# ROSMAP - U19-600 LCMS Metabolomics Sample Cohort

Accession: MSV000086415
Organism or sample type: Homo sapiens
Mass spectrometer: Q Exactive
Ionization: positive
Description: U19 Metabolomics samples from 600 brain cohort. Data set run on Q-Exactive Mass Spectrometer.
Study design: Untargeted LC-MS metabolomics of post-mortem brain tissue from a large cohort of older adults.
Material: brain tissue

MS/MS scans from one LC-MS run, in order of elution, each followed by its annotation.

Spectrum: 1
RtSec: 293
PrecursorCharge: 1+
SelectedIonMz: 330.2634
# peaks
81.070   100 C6H9+
67.055   91 C5H7+
277.216   85 C18H29O2+ (loss of 2 H2O + NH3)
109.101   84 C8H13+
95.086   75 C7H11+
93.070   66 C7H9+
155.106   53 C9H15O2+
173.117   51 C9H17O3+
83.086   48 C6H11+
69.070   44 C5H9+
Result: C18H36NO4+; most likely C18H32O4 as [M+NH4]+. No structure assigned.

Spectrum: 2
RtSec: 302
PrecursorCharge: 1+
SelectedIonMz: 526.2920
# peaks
385.273   100 C25H37O3+
93.070   32 C7H9+
91.055   29 C7H7+
79.055   29 C6H7+
81.070   27 C6H9+
67.055   25 C5H7+
386.277   25
105.070   21 C8H9+
131.085   20 C10H11+
95.086   18 C7H11+
Result: Level 3: LPE 22:6 | C27H44NO7P | [M+H]+. The chain is known only by its carbons and double bonds.

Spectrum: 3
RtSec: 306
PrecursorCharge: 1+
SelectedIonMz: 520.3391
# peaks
184.073   100 C5H15NO4P+
104.107   82 C5H14NO+
86.097   25 C5H12N+
60.081   7 C3H10N+
125.000   7 C2H6O4P+
520.339   5 precursor
105.111   4
149.060   3
185.076   3
502.328   2
Result: Lipid: LPC 18:2 (C26H50NO7P, [M+H]+). Double-bond position and branching are not determined.

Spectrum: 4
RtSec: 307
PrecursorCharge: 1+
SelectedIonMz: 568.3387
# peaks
184.073   100 C5H15NO4P+
104.107   90 C5H14NO+
86.097   24 C5H12N+
88.040   11 C3H6NO2+
125.000   8 C2H6O4P+
106.050   8 C3H8NO3+
185.076   6
60.081   5 C3H10N+
105.110   5
98.984   4 H4O4P+
Result: Level 3: LPC 22:6 | C30H50NO7P | [M+H]+. Double-bond position and branching are not determined.

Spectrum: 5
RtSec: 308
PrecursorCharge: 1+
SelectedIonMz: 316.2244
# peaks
316.224   100 precursor
109.101   11 C8H13+
97.101   9 C7H13+
95.086   9 C7H11+
149.059   9 C9H9O2+
83.086   8 C6H11+
57.071   7 C4H9+
123.117   7 C9H15+
81.070   7 C6H9+
67.055   6 C5H7+
Result: Composition C18H31NNaO2+; not identified further. This ion alone may not settle the call.

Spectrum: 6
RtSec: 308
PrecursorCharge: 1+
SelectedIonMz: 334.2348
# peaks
334.235   100 precursor
97.101   12 C7H13+
83.086   12 C6H11+
263.237   12 C18H31O+ (loss of H2NNaO2)
95.086   10 C7H11+
90.977   10
71.086   10 C5H11+
281.248   8 C18H33O2+ (loss of NNaO)
81.070   8 C6H9+
299.258   8
Result: Composition C18H33NNaO3+; not identified further. This ion alone may not settle the call.

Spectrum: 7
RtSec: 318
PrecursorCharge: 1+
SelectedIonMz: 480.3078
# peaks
339.289   100 C21H39O3+
340.293   22
95.086   11 C7H11+
81.070   11 C6H9+
83.086   10 C6H11+
69.071   10 C5H9+
97.102   9 C7H13+
67.055   8 C5H7+
135.117   7 C10H15+
57.071   5 C4H9+
Result: Fragments are those of a lysophosphatidylethanolamine. Mass fits LPE 18:1, C23H46NO7P, as [M+H]+. The chain is known only by its carbons and double bonds.

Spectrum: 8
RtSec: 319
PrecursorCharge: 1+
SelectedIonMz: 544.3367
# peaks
146.982   100 C2H5NaO4P+
86.097   38 C5H12N+
339.289   24
485.262   20
184.073   9
104.107   8 C5H14NO+
95.086   7 C7H11+
121.101   6 C9H13+
69.070   6 C5H9+
83.086   6 C6H11+
Result: Lipid LPC 18:1 (C26H52NO7P, [M+Na]+); chains and positions are not fixed.

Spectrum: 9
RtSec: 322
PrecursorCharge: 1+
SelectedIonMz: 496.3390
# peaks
184.073   100 C5H15NO4P+
104.107   84 C5H14NO+
86.097   13 C5H12N+
91.889   8
496.339   5 precursor
125.000   5 C2H6O4P+
85.102   4 C6H13+
301.944   4
89.060   4
105.110   4
Result: lysophosphatidylcholine; LPC 16:0; C24H50NO7P; [M+H]+. The spectrum gives chain length, not branching or attachment site.

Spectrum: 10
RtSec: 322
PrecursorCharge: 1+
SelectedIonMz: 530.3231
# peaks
389.304   100
390.307   30
81.070   27 C6H9+
67.055   27 C5H7+
93.070   23 C7H9+
95.086   21 C7H11+
79.055   18 C6H7+
121.101   15 C9H13+
105.070   13 C8H9+
89.060   13
Result: LPE 22:4, C27H48NO7P, [M+H]+; lysophosphatidylethanolamine by its class-specific fragments. The chain is known only by its carbons and double bonds.

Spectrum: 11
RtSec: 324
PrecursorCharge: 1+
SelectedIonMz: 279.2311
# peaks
95.086   100 C7H11+
81.070   93 C6H9+
67.055   65 C5H7+
109.101   37 C8H13+
123.117   25 C9H15+
279.231   22 precursor
69.070   20 C5H9+
83.086   19 C6H11+
93.070   17 C7H9+
121.101   17 C9H13+
Result: Composition C18H31O2+; not identified further.

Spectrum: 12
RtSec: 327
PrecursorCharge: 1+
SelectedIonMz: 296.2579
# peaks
121.101   100 C9H13+
233.226   91 C17H29+ (loss of CH5NO2)
81.070   82 C6H9+
135.117   80 C10H15+
95.086   79 C7H11+
83.086   66 C6H11+
107.086   65 C8H11+
93.070   56 C7H9+
69.070   54 C5H9+
67.055   48 C5H7+
Result: Composition C18H34NO2+; not identified further.
